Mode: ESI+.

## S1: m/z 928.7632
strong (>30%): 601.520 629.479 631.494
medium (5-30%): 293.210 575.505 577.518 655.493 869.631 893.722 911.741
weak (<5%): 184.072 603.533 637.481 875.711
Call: C57H102NO8+; most likely C57H98O8 as [M+NH4]+. No structure assigned. Estimated probability 0.94. Elutes at 527 s.
Peak assignments: m/z 293.210 C18H29O3+; m/z 577.518 C37H69O4+; m/z 601.520 C39H69O4+; m/z 629.479 C39H65O6+; m/z 631.494 C39H67O6+; m/z 655.493 C41H67O6+; m/z 893.722 C57H97O7+ loss of H2O + NH3

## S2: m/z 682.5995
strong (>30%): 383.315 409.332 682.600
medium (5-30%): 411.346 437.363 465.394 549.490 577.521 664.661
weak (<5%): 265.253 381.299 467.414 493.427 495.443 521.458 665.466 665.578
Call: The ion is C41H80NO6+. Estimated probability 0.99. Elutes at 530 s.
Peak assignments: m/z 265.253 C18H33O+; m/z 381.299 C23H41O4+; m/z 383.315 C23H43O4+; m/z 409.332 C25H45O4+; m/z 411.346 C25H47O4+; m/z 437.363 C27H49O4+; m/z 465.394 C29H53O4+; m/z 493.427 C31H57O4+; m/z 495.443 C31H59O4+; m/z 521.458 C33H61O4+; m/z 682.600 C41H80NO6+ (precursor)

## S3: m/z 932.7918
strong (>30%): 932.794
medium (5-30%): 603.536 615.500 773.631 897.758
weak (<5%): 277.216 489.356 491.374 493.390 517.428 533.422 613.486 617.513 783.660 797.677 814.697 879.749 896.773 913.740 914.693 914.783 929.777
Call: Ion formula probably C57H106NO8+. Elutes at 532 s.
Peak assignments: m/z 277.216 C18H29O2+; m/z 489.356 C30H49O5+; m/z 491.374 C30H51O5+; m/z 493.390 C30H53O5+; m/z 533.422 C33H57O5+; m/z 603.536 C39H71O4+; m/z 615.500 C39H67O5+; m/z 617.513 C39H69O5+; m/z 773.631 C48H85O7+; m/z 879.749 C53H101NO8+•; m/z 896.773 C57H102NO6+ loss of 2 H2O; m/z 897.758 C57H101O7+ loss of H2O + NH3; m/z 914.783 C57H104NO7+ loss of H2O; m/z 932.794 C57H106NO8+ (precursor)

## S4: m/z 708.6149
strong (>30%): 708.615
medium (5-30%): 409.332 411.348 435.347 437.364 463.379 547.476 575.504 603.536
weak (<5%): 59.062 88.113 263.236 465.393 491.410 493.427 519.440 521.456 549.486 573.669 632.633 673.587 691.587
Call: The ion is C43H82NO6+. Estimated probability 1.00. Elutes at 535 s.
Peak assignments: m/z 263.236 C18H31O+; m/z 409.332 C25H45O4+; m/z 411.348 C25H47O4+; m/z 435.347 C27H47O4+; m/z 437.364 C27H49O4+; m/z 463.379 C29H51O4+; m/z 491.410 C31H55O4+; m/z 493.427 C31H57O4+; m/z 519.440 C33H59O4+; m/z 521.456 C33H61O4+; m/z 549.486 C35H65O4+; m/z 575.504 C37H67O4+; m/z 691.587 C43H79O6+ loss of NH3; m/z 708.615 C43H82NO6+ (precursor)

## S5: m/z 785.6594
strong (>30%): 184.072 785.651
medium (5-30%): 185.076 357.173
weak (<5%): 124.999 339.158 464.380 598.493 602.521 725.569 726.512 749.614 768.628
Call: Level 3: SM 40:2;O2 | C45H89N2O6P | [M+H]+. Elutes at 536 s.
Peak assignments: m/z 124.999 C4HN2O3+; m/z 184.072 C5H15NO4P+; m/z 785.651 C45H90N2O6P+ (precursor)

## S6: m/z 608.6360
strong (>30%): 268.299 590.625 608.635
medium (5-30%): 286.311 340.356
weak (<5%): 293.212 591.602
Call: C40H82NO2+; most likely C40H81NO2 as [M+H]+. No structure assigned. Class: Fatty Acyls. Estimated probability 1.00. Elutes at 538 s.
Ranked candidates for C40H81NO2 [M+H]+: N-[(2S,3R)-3-hydroxyoctadecan-2-yl]docosanamide, CCCCCCCCCCCCCCCCCCCCCC(=O)NC(C)C(O)CCCCCCCCCCCCCCC: 30%; CCCCCCCCCCCCCCCCCCCCCC(=O)NC(CO)CCCCCCCCCCCCCCCC (in silico): 5%; not listed: 65%
Peak assignments: m/z 268.299 C18H38N+; m/z 286.311 C18H40NO+; m/z 340.356 C22H46NO+; m/z 590.625 C40H80NO+ loss of H2O; m/z 608.635 C40H82NO2+ (precursor)

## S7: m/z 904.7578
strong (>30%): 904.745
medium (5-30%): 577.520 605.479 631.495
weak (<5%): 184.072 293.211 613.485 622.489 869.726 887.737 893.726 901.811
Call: Ion formula probably C55H102NO8+. Elutes at 539 s.
Peak assignments: m/z 184.072 C9H12O4+•; m/z 293.211 C18H29O3+; m/z 577.520 C37H69O4+; m/z 605.479 C37H65O6+; m/z 631.495 C39H67O6+; m/z 869.726 C55H97O7+ loss of H2O + NH3; m/z 887.737 C55H99O8+ loss of NH3

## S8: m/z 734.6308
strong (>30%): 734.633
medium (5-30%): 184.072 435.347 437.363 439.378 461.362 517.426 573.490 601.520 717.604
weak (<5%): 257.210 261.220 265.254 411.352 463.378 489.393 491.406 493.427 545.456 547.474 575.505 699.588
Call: [M+NH4]+ of TG 42:3, C45H80O6 (rule-based lipid annotation). Elutes at 541 s.
Peak assignments: m/z 257.210 C15H29O3+; m/z 261.220 C18H29O+; m/z 435.347 C27H47O4+; m/z 437.363 C27H49O4+; m/z 439.378 C27H51O4+; m/z 461.362 C29H49O4+; m/z 463.378 C29H51O4+; m/z 489.393 C31H53O4+; m/z 491.406 C31H55O4+; m/z 493.427 C31H57O4+; m/z 517.426 C33H57O4+; m/z 545.456 C35H61O4+; m/z 547.474 C35H63O4+; m/z 573.490 C37H65O4+; m/z 575.505 C37H67O4+; m/z 601.520 C39H69O4+; m/z 699.588 C45H79O5+ loss of H2O + NH3; m/z 717.604 C45H81O6+ loss of NH3; m/z 734.633 C45H84NO6+ (precursor)

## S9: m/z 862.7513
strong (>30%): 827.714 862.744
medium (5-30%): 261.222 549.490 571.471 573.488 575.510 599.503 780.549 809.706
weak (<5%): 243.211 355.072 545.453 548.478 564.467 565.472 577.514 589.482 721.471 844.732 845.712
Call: C53H100NO7+; most likely C53H96O7 as [M+NH4]+. No structure assigned. Estimated probability 0.90. Elutes at 541 s.
Peak assignments: m/z 261.222 C18H29O+; m/z 545.453 C35H61O4+; m/z 549.490 C35H65O4+; m/z 573.488 C37H65O4+; m/z 589.482 C37H65O5+; m/z 827.714 C53H95O6+ loss of H2O + NH3; m/z 862.744 C53H100NO7+ (precursor)

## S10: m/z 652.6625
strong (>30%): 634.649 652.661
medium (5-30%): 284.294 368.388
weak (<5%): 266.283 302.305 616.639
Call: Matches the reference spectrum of Cer 42:0;O2: C42H85NO3, ion [M+H]+. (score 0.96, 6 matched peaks). Elutes at 546 s.
Peak assignments: m/z 266.283 C18H36N+; m/z 284.294 C18H38NO+; m/z 302.305 C18H40NO2+; m/z 368.388 C24H50NO+; m/z 616.639 C42H82NO+ loss of 2 H2O; m/z 634.649 C42H84NO2+ loss of H2O; m/z 652.661 C42H86NO3+ (precursor)

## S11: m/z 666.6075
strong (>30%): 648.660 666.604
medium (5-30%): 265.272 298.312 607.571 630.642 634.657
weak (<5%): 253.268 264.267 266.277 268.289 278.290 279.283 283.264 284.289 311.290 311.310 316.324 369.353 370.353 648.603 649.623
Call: No annotation. Elutes at 546 s.

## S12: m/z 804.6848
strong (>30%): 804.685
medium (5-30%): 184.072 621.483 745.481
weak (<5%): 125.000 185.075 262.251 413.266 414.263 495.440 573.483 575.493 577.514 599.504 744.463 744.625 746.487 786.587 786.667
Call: Level 3: PC O-38:0 | C46H94NO7P | [M+H]+. Sum composition; the individual chains are not resolved. Elutes at 547 s.
Peak assignments: m/z 184.072 C5H15NO4P+; m/z 262.251 C18H32N+; m/z 495.440 C31H59O4+; m/z 621.483 C34H70O7P+; m/z 744.625 C43H87NO6P+ loss of C3H8O; m/z 804.685 C46H95NO7P+ (precursor)

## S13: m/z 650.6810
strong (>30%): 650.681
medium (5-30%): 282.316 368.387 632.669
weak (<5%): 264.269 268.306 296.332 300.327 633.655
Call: C43H88NO2+; most likely C43H87NO2 as [M+H]+. No structure assigned. Estimated probability 0.93. Elutes at 566 s.
Ranked candidates for C43H87NO2 [M+H]+: CCCCCCCCCCCCCCCCCCCCCCCC(=O)NC(CC)C(O)CCCCCCCCCCCCCCC (in silico): 8%; CCCCCCCCCCCCCCCCCCCCCCCC(=O)NC(C)C(O)CCCCCCCCCCCCCCCC (in silico): 7%; not listed: 85%
Peak assignments: m/z 282.316 C19H40N+; m/z 296.332 C20H42N+; m/z 300.327 C19H42NO+; m/z 368.387 C24H50NO+; m/z 632.669 C43H86NO+ loss of H2O; m/z 633.655 C43H85O2+ loss of NH3; m/z 650.681 C43H88NO2+ (precursor)

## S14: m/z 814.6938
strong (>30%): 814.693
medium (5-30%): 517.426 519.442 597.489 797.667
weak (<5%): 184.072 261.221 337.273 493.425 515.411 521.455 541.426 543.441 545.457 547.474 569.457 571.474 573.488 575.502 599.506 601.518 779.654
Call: [M+NH4]+ of TG 48:5, C51H88O6 (rule-based lipid annotation). Only the total of carbons and double bonds is known. Elutes at 569 s.
Peak assignments: m/z 261.221 C18H29O+; m/z 337.273 C21H37O3+; m/z 493.425 C31H57O4+; m/z 515.411 C33H55O4+; m/z 517.426 C33H57O4+; m/z 519.442 C33H59O4+; m/z 521.455 C33H61O4+; m/z 543.441 C35H59O4+; m/z 545.457 C35H61O4+; m/z 547.474 C35H63O4+; m/z 569.457 C37H61O4+; m/z 571.474 C37H63O4+; m/z 573.488 C37H65O4+; m/z 575.502 C37H67O4+; m/z 597.489 C39H65O4+; m/z 599.506 C39H67O4+; m/z 601.518 C39H69O4+; m/z 779.654 C51H87O5+ loss of H2O + NH3; m/z 797.667 C51H89O6+ loss of NH3; m/z 814.693 C51H92NO6+ (precursor)

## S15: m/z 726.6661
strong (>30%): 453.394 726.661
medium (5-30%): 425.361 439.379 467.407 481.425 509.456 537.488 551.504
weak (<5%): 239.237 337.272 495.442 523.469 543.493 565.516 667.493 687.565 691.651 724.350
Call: Level 3: TG 41:0 | C44H84O6 | [M+NH4]+. Elutes at 579 s.
Peak assignments: m/z 239.237 C16H31O+; m/z 337.272 C21H37O3+; m/z 425.361 C26H49O4+; m/z 439.379 C27H51O4+; m/z 453.394 C28H53O4+; m/z 467.407 C29H55O4+; m/z 481.425 C30H57O4+; m/z 495.442 C31H59O4+; m/z 509.456 C32H61O4+; m/z 523.469 C33H63O4+; m/z 537.488 C34H65O4+; m/z 551.504 C35H67O4+; m/z 565.516 C36H69O4+; m/z 726.661 C44H88NO6+ (precursor)

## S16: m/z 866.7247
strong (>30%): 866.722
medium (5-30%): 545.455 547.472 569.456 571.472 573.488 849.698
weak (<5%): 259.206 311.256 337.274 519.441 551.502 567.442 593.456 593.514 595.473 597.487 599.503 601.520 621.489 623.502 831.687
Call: Lipid: TG 52:7 (C55H92O6, [M+NH4]+). Sum composition; the individual chains are not resolved. Elutes at 580 s.
Peak assignments: m/z 259.206 C18H27O+; m/z 311.256 C19H35O3+; m/z 337.274 C21H37O3+; m/z 519.441 C33H59O4+; m/z 545.455 C35H61O4+; m/z 547.472 C35H63O4+; m/z 551.502 C35H67O4+; m/z 567.442 C37H59O4+; m/z 569.456 C37H61O4+; m/z 571.472 C37H63O4+; m/z 573.488 C37H65O4+; m/z 593.456 C39H61O4+; m/z 593.514 C37H69O5+; m/z 595.473 C39H63O4+; m/z 597.487 C39H65O4+; m/z 599.503 C39H67O4+; m/z 601.520 C39H69O4+; m/z 621.489 C41H65O4+; m/z 623.502 C41H67O4+; m/z 831.687 C55H91O5+ loss of H2O + NH3; m/z 849.698 C55H93O6+ loss of NH3; m/z 866.722 C55H96NO6+ (precursor)

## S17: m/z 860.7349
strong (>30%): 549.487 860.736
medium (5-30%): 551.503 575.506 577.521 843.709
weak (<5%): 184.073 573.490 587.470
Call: C53H98NO7+; most likely C53H94O7 as [M+NH4]+. No structure assigned. Estimated probability 0.97. Elutes at 582 s.
Peak assignments: m/z 549.487 C35H65O4+; m/z 551.503 C35H67O4+; m/z 573.490 C37H65O4+; m/z 575.506 C37H67O4+; m/z 577.521 C37H69O4+; m/z 843.709 C53H95O7+ loss of NH3; m/z 860.736 C53H98NO7+ (precursor)

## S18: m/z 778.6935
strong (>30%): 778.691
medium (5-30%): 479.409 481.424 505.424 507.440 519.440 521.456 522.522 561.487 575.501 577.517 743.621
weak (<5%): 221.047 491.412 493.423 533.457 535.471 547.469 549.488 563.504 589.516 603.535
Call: The ion is C48H92NO6+. Estimated probability 1.00. Elutes at 585 s.
Peak assignments: m/z 479.409 C30H55O4+; m/z 481.424 C30H57O4+; m/z 491.412 C31H55O4+; m/z 493.423 C31H57O4+; m/z 505.424 C32H57O4+; m/z 507.440 C32H59O4+; m/z 519.440 C33H59O4+; m/z 521.456 C33H61O4+; m/z 522.522 C34H68NO2+; m/z 533.457 C34H61O4+; m/z 535.471 C34H63O4+; m/z 547.469 C35H63O4+; m/z 549.488 C35H65O4+; m/z 561.487 C36H65O4+; m/z 563.504 C36H67O4+; m/z 575.501 C37H67O4+; m/z 577.517 C37H69O4+; m/z 589.516 C38H69O4+; m/z 603.535 C39H71O4+; m/z 778.691 C48H92NO6+ (precursor)

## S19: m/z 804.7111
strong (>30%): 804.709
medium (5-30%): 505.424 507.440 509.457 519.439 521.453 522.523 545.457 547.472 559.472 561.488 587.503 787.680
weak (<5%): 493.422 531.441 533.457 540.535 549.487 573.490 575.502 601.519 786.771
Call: The ion is C50H94NO6+. Class: Glycerolipids. Estimated probability 0.98. Elutes at 587 s.
Peak assignments: m/z 493.422 C31H57O4+; m/z 505.424 C32H57O4+; m/z 507.440 C32H59O4+; m/z 509.457 C32H61O4+; m/z 519.439 C33H59O4+; m/z 521.453 C33H61O4+; m/z 522.523 C34H68NO2+; m/z 531.441 C34H59O4+; m/z 533.457 C34H61O4+; m/z 540.535 C34H70NO3+; m/z 545.457 C35H61O4+; m/z 547.472 C35H63O4+; m/z 549.487 C35H65O4+; m/z 559.472 C36H63O4+; m/z 561.488 C36H65O4+; m/z 573.490 C37H65O4+; m/z 575.502 C37H67O4+; m/z 587.503 C38H67O4+; m/z 601.519 C39H69O4+; m/z 787.680 C50H91O6+ loss of NH3; m/z 804.709 C50H94NO6+ (precursor)

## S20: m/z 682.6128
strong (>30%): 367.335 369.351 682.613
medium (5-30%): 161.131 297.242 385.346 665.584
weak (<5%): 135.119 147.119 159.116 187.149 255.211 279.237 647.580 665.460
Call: [M+NH4]+ of CE 18:2;O, C45H76O3. Estimated probability 0.92. Elutes at 591 s.
Peak assignments: m/z 297.242 C18H33O3+; m/z 367.335 C27H43+; m/z 369.351 C27H45+; m/z 385.346 C27H45O+; m/z 665.584 C45H77O3+ loss of NH3; m/z 682.613 C45H80NO3+ (precursor)

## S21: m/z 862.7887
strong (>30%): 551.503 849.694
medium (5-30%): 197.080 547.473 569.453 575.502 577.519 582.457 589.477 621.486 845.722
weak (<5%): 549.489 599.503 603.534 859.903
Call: C54H104NO6+; most likely C54H100O6 as [M+NH4]+. No structure assigned. Estimated probability 1.00. Elutes at 595 s.
Peak assignments: m/z 197.080 C10H13O4+; m/z 547.473 C35H63O4+; m/z 549.489 C35H65O4+; m/z 551.503 C35H67O4+; m/z 575.502 C37H67O4+; m/z 577.519 C37H69O4+; m/z 603.534 C39H71O4+

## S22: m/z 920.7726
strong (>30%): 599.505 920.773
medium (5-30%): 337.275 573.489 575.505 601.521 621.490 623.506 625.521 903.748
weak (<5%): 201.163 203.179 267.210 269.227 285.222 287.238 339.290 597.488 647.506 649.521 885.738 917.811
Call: The ion is C59H102NO6+. Class: Glycerolipids. Estimated probability 1.00. Elutes at 601 s.
Peak assignments: m/z 203.179 C15H23+; m/z 269.227 C20H29+; m/z 285.222 C20H29O+; m/z 287.238 C20H31O+; m/z 337.275 C21H37O3+; m/z 339.290 C21H39O3+; m/z 573.489 C37H65O4+; m/z 597.488 C39H65O4+; m/z 621.490 C41H65O4+; m/z 623.506 C41H67O4+; m/z 625.521 C41H69O4+; m/z 647.506 C43H67O4+; m/z 649.521 C43H69O4+; m/z 920.773 C59H102NO6+ (precursor)

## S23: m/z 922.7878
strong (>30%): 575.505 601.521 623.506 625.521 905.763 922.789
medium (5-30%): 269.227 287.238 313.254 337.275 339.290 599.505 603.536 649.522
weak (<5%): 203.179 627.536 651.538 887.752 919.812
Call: The ion is C59H104NO6+. Estimated probability 1.00. Elutes at 611 s.
Peak assignments: m/z 203.179 C15H23+; m/z 269.227 C20H29+; m/z 287.238 C20H31O+; m/z 337.275 C21H37O3+; m/z 339.290 C21H39O3+; m/z 599.505 C39H67O4+; m/z 603.536 C39H71O4+; m/z 623.506 C41H67O4+; m/z 625.521 C41H69O4+; m/z 649.522 C43H69O4+; m/z 887.752 C59H99O5+ loss of H2O + NH3; m/z 905.763 C59H101O6+ loss of NH3; m/z 922.789 C59H104NO6+ (precursor)

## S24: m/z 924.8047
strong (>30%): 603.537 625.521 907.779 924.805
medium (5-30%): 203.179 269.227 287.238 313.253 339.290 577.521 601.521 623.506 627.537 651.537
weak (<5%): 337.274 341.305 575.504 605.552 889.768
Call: The ion is C59H106NO6+. Estimated probability 1.00. Elutes at 623 s.
Peak assignments: m/z 203.179 C15H23+; m/z 269.227 C20H29+; m/z 287.238 C20H31O+; m/z 313.253 C22H33O+; m/z 339.290 C21H39O3+; m/z 575.504 C37H67O4+; m/z 601.521 C39H69O4+; m/z 623.506 C41H67O4+; m/z 625.521 C41H69O4+; m/z 627.537 C41H71O4+; m/z 651.537 C43H71O4+; m/z 907.779 C59H103O6+ loss of NH3; m/z 924.805 C59H106NO6+ (precursor)

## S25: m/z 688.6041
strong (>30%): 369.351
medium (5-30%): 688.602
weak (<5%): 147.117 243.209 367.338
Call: cholesteryl ester; CE 20:5; C47H74O2; [M+NH4]+. Double-bond position and branching are not determined. Elutes at 625 s.
Peak assignments: m/z 243.209 C18H27+; m/z 367.338 C27H43+; m/z 369.351 C27H45+; m/z 688.602 C47H78NO2+ (precursor)

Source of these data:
Run type: pooled QC
Dataset: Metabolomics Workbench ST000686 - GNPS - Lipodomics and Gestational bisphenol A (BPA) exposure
